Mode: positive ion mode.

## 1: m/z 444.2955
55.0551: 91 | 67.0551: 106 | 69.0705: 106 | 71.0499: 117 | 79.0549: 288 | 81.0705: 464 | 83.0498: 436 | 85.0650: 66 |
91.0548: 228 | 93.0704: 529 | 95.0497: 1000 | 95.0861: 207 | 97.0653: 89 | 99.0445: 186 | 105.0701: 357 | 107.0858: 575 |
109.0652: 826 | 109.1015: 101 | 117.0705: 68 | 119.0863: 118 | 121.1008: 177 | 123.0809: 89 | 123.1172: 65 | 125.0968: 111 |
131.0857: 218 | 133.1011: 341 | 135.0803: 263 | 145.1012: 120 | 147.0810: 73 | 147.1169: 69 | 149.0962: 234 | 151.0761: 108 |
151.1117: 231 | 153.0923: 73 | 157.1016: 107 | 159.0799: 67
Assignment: Assigned ions: 109.0652 C7H9O+, 95.0497 C6H7O+. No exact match. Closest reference: Bonactin, CCC(O)CC1CCC(C(C)C(=O)OC(C)CC2CCC(C(C)C(=O)O)O2)O1 ([M+NH4]+ 418.2799), shifted by +26.0157 (+C2H2). That gives C23H38O7 ([M+NH4]+). Treat the relationship as a lead only. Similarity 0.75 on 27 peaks. Retention time: 2.8 min.

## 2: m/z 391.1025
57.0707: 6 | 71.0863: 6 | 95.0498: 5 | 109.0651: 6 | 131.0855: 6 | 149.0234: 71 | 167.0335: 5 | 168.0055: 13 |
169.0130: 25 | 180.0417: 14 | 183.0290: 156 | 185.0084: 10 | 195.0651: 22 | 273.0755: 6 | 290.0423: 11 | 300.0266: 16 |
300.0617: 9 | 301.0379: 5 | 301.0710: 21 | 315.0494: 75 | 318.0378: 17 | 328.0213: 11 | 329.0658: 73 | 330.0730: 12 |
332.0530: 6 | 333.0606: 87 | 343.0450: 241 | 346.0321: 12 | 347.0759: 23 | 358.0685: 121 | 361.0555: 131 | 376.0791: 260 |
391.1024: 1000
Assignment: Peaks explained: 361.0555 C17H13O9+, 343.0450 C17H11O8+, 333.0606 C16H13O8+, 183.0290 C8H7O5+. C19H19O9+; most likely C19H18O9 as [M+H]+. No structure assigned. Retention time: 2.8 min.

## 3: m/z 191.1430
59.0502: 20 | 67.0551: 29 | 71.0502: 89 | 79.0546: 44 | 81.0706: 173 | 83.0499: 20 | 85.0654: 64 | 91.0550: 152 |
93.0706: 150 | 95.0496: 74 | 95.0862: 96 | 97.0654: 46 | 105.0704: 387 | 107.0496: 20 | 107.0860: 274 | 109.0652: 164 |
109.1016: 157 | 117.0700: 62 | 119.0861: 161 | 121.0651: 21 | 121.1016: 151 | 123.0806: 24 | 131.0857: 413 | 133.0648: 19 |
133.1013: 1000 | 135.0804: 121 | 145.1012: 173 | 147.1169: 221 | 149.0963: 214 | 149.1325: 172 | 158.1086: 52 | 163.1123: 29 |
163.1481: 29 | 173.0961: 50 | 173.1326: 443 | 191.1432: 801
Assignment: Fragment formulas: 173.1326 C13H17+, 149.0963 C10H13O+, 147.1169 C11H15+, 131.0857 C10H11+, 107.0860 C8H11+, 105.0704 C8H9+. The ion is C13H19O+. Retention time: 2.7 min.

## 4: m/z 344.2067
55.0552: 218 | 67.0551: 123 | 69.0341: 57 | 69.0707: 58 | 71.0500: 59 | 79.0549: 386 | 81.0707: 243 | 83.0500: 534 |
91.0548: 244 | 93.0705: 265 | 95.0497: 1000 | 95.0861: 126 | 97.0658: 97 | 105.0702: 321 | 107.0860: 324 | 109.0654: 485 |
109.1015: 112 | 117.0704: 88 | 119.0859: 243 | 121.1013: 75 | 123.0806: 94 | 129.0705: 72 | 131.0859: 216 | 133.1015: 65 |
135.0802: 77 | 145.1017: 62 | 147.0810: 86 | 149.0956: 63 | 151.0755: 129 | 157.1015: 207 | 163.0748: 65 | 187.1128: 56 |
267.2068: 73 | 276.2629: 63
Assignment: Main product ions: 109.0654 C7H9O+, 95.0497 C6H7O+, 83.0500 C5H7O+. C17H30NO6+; most likely C17H26O6 as [M+NH4]+. No structure assigned. Retention time: 2.9 min.

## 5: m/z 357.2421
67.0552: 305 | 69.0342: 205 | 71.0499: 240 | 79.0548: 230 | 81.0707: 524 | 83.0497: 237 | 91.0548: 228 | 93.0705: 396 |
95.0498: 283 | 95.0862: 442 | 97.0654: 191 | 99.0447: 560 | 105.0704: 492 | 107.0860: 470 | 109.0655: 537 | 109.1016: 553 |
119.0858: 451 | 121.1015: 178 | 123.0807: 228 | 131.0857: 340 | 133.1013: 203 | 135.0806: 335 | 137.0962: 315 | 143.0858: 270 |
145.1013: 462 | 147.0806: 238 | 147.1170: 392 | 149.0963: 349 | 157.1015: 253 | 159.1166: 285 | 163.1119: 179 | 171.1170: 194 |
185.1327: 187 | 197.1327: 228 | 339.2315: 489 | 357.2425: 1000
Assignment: Fragments: 109.1016 C8H13+, 109.0655 C7H9O+. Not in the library, but it fragments like Medrysone (CC(=O)C1CCC2C3CC(C)C4=CC(=O)CCC4(C)C3C(O)CC12C) offset by +12.0000 = +C. Likely C23H32O3, observed as [M+H]+. The link is tentative. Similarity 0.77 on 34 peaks. Retention time: 2.8 min.

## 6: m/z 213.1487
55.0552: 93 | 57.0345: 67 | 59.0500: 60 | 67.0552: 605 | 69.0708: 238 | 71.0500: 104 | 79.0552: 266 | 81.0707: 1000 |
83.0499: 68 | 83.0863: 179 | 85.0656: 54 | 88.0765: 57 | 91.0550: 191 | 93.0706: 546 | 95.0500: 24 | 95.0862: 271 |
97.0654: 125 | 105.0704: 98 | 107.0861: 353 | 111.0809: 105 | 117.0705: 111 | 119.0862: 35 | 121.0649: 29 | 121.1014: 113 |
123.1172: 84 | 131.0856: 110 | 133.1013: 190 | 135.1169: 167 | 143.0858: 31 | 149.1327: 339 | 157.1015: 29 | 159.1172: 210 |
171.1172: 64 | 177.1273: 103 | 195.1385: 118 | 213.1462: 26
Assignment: Fragment formulas: 107.0861 C8H11+, 93.0706 C7H9+, 81.0707 C6H9+, 67.0552 C5H7+. The ion is C12H21O3+. Retention time: 2.9 min.

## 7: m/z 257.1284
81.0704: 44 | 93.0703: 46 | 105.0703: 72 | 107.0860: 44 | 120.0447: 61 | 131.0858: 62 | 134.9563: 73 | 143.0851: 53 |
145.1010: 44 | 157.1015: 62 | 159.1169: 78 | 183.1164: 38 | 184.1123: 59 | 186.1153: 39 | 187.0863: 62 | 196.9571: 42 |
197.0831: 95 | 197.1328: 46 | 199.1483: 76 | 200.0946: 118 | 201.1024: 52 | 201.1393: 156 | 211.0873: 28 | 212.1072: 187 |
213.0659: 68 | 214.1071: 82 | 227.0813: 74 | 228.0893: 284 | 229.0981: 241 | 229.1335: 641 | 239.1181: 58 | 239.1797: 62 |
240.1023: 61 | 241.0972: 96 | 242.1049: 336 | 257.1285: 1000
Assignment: Peaks explained: 229.1335 C14H17N2O+, 229.0981 C13H13N2O2+. The ion is C15H17N2O2+. Retention time: 2.9 min.

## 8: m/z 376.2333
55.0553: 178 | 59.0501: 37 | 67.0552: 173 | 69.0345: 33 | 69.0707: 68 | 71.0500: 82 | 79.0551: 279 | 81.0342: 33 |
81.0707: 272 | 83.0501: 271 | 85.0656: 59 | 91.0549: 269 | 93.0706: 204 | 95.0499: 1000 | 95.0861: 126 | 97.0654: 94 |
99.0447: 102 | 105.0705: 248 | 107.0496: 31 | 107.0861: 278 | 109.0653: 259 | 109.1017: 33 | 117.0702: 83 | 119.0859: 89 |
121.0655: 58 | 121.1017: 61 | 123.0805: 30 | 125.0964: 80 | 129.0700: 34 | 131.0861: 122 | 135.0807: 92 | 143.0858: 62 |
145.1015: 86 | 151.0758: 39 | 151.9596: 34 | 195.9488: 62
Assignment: Assigned ions: 95.0499 C6H7O+, 79.0551 C6H7+. C18H34NO7+; most likely C18H30O7 as [M+NH4]+. No structure assigned. Retention time: 2.9 min.

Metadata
Species: Jatropha mahafalensis
Mass spectrometer: Q Exactive
Sample metadata: extract: ethyl acetate (100%); material: leaves; method: Q Exactive, reverse phase C18, ESI positive
Project: sdiv ecometabolomics toydataset
